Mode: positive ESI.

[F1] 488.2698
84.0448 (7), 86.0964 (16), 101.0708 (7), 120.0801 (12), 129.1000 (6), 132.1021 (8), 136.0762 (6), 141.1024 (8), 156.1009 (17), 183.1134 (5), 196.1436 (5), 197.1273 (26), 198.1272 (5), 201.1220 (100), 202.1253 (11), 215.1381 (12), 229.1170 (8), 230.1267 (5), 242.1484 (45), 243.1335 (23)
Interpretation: The ion is C21H38N5O8+. (p = 0.94). tR 3.6 min.
Peak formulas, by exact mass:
  84.0448: C4H6NO+
  86.0964: C5H12N+
  101.0708: C4H9N2O+
  120.0801: C8H10N+
  132.1021: C6H14NO2+
  136.0762: C8H10NO+
  141.1024: C7H13N2O+
  156.1009: C8H14NO2+
  183.1134: C9H15N2O2+
  196.1436: C10H18N3O+
  197.1273: C10H17N2O2+
  198.1272: C14H16N+
  215.1381: C10H19N2O3+
  229.1170: C10H17N2O4+
  242.1484: C11H20N3O3+
  243.1335: C11H19N2O4+

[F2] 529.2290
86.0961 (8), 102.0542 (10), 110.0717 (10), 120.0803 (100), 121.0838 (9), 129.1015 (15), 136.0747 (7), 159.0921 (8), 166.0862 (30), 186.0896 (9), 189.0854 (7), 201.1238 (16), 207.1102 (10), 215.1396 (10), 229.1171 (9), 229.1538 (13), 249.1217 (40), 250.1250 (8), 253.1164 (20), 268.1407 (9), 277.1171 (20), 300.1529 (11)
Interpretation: Ion C26H33N4O8+, likely [M+H]+ of C26H32N4O8; structure open. (p = 0.91). tR 3.6 min.
Peak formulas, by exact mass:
  86.0961: C5H12N+
  102.0542: C4H8NO2+
  110.0717: C5H8N3+
  120.0803: C8H10N+
  129.1015: C6H13N2O+
  136.0747: C8H10NO+
  159.0921: C10H11N2+
  166.0862: C9H12NO2+
  201.1238: C9H17N2O3+
  215.1396: C10H19N2O3+
  229.1171: C10H17N2O4+
  229.1538: C11H21N2O3+
  277.1171: C14H17N2O4+
Chance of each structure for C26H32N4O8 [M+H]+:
  NC(Cc1ccccc1)C(=O)NC(CCC(=O)O)C(=O)NC(CO)C(=O)NC(Cc1ccccc1)C(=O)O (in silico) 0.19
  none of these 0.81

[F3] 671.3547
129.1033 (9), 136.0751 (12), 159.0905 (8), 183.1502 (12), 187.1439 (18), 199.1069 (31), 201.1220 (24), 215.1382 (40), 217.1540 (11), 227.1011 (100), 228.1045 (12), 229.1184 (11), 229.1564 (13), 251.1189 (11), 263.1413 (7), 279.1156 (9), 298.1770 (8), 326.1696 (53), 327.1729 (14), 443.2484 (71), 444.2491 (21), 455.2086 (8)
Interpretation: Unknown. tR 3.7 min.

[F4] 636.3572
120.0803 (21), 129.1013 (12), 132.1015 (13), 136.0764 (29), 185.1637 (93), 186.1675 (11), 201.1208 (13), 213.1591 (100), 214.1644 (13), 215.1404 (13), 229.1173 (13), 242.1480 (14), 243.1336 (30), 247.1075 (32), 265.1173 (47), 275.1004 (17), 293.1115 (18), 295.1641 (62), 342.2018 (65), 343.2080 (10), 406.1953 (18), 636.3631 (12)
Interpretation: Ion C31H50N5O9+, likely [M+H]+ of C31H49N5O9; structure open. (p = 0.98). tR 3.7 min.
Peak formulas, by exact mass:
  120.0803: C8H10N+
  129.1013: C6H13N2O+
  132.1015: C6H14NO2+
  136.0764: C8H10NO+
  185.1637: C10H21N2O+
  213.1591: C11H21N2O2+
  215.1404: C13H17N3+•
  229.1173: C10H17N2O4+
  243.1336: C11H19N2O4+
  247.1075: C13H15N2O3+
  265.1173: C13H17N2O4+
  295.1641: C15H23N2O4+
  342.2018: C16H28N3O5+
  406.1953: C20H28N3O6+
  636.3631: C31H50N5O9+ (precursor)

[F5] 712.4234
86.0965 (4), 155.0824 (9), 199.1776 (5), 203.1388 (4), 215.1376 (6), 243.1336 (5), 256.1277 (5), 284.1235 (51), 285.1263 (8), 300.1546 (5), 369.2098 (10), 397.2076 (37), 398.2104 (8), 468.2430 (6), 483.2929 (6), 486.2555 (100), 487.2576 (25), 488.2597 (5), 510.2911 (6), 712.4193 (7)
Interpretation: Ion C33H58N7O10+, likely [M+H]+ of C33H57N7O10; structure open. (p = 0.92). tR 3.7 min.
Peak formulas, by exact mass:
  86.0965: C5H12N+
  203.1388: C9H19N2O3+
  243.1336: C11H19N2O4+
  284.1235: C12H18N3O5+
  300.1546: C13H22N3O5+
  468.2430: C21H34N5O7+
  486.2555: C21H36N5O8+
  510.2911: C24H40N5O7+
  712.4193: C33H58N7O10+ (precursor)

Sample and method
Species: Homo sapiens
Mass spectrometer: maXis
Extract: ethyl acetate and methanol
Material: sputum
Clinical group: cystic fibrosis
Method: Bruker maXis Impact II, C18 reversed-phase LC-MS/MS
Project: Longitudinal CF Sputum Samples
Keywords: Cystic Fibrosis
Repository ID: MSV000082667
